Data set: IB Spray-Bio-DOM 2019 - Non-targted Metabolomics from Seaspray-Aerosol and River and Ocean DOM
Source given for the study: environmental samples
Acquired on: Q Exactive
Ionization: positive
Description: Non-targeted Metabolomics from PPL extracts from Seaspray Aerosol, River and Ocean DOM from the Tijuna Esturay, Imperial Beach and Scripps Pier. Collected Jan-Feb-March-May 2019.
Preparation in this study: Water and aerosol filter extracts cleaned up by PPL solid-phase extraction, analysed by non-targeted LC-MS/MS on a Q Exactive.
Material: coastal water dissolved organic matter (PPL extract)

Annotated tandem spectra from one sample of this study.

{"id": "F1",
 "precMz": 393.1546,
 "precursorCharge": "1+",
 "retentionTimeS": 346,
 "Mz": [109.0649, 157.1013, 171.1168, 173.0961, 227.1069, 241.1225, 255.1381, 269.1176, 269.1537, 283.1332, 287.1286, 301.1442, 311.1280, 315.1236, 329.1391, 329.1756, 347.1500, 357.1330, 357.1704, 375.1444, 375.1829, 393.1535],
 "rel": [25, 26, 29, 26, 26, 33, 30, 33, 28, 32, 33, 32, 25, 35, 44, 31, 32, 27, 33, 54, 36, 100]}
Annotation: Main product ions: 375.1444 C20H23O7+, 329.1391 C19H21O5+, 315.1236 C18H19O5+, 269.1176 C17H17O3+. Composition C20H25O8+; not identified further. (p = 1.00)

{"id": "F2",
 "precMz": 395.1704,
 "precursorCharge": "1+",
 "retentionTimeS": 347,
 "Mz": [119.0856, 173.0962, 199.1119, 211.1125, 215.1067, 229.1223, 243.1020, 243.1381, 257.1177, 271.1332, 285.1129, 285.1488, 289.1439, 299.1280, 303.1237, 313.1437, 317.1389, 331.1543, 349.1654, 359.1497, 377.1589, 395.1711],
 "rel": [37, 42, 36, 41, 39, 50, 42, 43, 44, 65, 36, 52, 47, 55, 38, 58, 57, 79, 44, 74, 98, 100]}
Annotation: Assigned ions: 377.1589 C20H25O7+, 331.1543 C19H23O5+. Likely formula C20H26O8 ([M+H]+, ion C20H27O8+). (p = 0.98)

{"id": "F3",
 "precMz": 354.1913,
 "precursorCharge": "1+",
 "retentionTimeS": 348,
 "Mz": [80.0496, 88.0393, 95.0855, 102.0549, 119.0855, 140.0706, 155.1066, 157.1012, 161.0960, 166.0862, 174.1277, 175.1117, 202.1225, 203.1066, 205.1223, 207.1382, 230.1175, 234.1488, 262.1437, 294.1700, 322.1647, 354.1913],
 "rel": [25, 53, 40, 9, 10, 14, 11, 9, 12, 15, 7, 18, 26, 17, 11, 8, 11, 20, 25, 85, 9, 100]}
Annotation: Likely formula C18H27NO6 ([M+H]+, ion C18H28NO6+). (p = 0.97).
Ranked candidates for C18H27NO6 [M+H]+: COC(=O)CC1C(C(C)=CC=CC(C)C(=O)OC)CNC1C(=O)OC (in silico), p=0.14; not listed, p=0.86

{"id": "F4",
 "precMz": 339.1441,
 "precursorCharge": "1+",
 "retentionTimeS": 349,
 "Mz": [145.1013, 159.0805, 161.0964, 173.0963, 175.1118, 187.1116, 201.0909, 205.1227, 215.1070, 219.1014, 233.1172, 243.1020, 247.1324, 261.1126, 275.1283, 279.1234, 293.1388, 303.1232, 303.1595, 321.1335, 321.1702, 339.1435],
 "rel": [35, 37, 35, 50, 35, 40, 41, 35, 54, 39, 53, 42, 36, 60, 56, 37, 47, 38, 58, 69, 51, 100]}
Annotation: Peaks explained: 321.1335 C17H21O6+, 261.1126 C15H17O4+. Likely formula C17H22O7 ([M+H]+, ion C17H23O7+). (p = 0.94)

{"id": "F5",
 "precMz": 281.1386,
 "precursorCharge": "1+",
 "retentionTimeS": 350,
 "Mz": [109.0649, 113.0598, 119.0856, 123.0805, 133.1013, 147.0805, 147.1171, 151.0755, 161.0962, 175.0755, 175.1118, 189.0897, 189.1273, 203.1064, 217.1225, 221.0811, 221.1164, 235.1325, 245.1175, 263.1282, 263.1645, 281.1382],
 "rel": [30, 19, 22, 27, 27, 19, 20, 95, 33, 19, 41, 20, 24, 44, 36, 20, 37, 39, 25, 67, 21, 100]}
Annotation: Composition C15H21O5+; not identified further. (p = 1.00)

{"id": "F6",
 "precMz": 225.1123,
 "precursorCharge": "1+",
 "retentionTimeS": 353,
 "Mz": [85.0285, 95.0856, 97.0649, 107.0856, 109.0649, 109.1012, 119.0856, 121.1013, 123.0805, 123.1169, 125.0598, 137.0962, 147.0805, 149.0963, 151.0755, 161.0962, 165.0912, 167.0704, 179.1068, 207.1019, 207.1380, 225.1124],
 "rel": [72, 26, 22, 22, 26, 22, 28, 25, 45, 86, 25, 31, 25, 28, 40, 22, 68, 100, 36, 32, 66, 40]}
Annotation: Assigned ions: 167.0704 C9H11O3+, 123.1169 C9H15+, 85.0285 C4H5O2+. Likely formula C12H16O4 ([M+H]+, ion C12H17O4+). (p = 0.82)

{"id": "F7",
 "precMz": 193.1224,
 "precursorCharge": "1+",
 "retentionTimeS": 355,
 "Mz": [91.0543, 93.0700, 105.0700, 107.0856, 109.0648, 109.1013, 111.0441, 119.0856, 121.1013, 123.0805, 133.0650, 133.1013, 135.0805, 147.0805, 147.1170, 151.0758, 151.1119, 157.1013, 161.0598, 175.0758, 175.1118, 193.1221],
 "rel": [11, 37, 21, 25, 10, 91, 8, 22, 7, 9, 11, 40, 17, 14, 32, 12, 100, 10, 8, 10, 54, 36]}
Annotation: Composition C12H17O2+; not identified further. (p = 1.00)

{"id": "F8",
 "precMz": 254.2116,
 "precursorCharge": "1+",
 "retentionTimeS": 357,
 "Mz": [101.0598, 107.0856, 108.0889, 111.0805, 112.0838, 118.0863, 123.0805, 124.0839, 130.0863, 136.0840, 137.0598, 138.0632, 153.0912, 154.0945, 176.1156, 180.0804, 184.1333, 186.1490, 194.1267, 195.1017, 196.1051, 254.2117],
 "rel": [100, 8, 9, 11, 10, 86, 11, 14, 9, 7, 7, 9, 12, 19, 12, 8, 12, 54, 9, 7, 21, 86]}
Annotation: Fragments: 186.1490 C10H20NO2+, 184.1333 C10H18NO2+, 118.0863 C5H12NO2+, 101.0598 C5H9O2+. Composition C15H28NO2+; not identified further. (p = 0.99)

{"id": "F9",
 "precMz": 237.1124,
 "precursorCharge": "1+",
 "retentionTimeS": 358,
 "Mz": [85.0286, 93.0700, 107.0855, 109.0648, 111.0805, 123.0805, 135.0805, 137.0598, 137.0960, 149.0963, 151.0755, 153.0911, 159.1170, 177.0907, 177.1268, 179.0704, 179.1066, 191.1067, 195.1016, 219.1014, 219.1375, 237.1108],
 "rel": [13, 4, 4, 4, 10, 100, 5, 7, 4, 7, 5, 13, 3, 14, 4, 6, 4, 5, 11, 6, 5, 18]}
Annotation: Assigned ions: 177.0907 C11H13O2+, 85.0286 C4H5O2+. Composition C13H17O4+; not identified further. (p = 1.00)

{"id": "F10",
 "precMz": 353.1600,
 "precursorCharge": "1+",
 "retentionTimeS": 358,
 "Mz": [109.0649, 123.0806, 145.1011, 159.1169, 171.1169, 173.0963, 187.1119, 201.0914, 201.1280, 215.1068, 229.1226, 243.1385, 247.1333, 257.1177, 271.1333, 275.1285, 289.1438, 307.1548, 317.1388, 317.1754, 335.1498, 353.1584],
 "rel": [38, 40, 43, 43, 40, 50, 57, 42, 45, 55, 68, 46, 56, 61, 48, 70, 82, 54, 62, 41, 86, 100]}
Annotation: Likely formula C18H24O7 ([M+H]+, ion C18H25O7+). (p = 0.95)

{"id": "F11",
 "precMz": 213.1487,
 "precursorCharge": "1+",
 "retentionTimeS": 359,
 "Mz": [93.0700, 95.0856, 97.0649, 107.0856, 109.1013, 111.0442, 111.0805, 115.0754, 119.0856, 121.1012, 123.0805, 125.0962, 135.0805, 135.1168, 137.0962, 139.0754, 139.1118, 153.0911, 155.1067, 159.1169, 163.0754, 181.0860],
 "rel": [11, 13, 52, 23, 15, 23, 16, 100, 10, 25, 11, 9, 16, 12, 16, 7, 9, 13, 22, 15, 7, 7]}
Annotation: Composition C12H21O3+; not identified further. (p = 1.00)

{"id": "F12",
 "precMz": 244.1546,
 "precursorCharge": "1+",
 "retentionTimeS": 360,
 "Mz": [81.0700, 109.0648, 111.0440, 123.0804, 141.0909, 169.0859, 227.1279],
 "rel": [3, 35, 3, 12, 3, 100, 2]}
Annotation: Composition C12H22NO4+; not identified further. (p = 1.00)
